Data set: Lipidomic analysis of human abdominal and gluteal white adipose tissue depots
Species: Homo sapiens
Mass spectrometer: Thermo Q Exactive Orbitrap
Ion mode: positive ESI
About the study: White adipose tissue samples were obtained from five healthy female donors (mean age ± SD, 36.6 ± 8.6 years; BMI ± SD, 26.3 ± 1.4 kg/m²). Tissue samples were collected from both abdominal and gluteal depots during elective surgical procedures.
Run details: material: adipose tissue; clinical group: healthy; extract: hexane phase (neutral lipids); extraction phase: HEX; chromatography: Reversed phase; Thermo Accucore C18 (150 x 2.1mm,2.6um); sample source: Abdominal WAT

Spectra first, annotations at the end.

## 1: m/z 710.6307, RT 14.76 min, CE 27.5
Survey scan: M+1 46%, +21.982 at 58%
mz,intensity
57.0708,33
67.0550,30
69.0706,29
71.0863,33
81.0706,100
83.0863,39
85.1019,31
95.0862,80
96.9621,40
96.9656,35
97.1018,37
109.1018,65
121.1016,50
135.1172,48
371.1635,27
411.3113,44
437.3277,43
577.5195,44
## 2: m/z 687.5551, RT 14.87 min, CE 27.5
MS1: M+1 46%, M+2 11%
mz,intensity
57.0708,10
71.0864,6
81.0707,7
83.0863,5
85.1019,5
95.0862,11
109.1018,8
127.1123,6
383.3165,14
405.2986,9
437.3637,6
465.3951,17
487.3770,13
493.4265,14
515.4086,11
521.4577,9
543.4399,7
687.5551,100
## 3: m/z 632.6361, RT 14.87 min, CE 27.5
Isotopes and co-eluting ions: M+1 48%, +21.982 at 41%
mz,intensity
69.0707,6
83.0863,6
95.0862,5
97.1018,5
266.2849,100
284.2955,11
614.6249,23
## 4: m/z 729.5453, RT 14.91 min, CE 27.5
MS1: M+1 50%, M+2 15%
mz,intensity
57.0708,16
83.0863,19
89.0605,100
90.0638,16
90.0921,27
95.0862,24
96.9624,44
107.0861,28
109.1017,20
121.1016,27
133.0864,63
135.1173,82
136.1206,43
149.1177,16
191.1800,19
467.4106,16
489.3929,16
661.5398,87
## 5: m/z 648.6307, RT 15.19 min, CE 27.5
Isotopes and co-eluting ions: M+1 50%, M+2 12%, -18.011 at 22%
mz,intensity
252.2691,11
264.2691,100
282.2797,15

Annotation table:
1 (710.6307): C43H84NO6+; most likely C43H80O6 as [M+NH4]+. No structure assigned. Class: Glycerolipids.
2 (687.5551): C41H76NaO6+; most likely C41H76O6 as [M+Na]+. No structure assigned.
3 (632.6361): Ion formula C42H82NO2+; adduct and structure open.
4 (729.5453): Best ion formula, uncertain: C43H78KO6+.
5 (648.6307): [M+H]+ of Cer 18:1;O2/24:1, C42H81NO3 (rule-based lipid annotation).
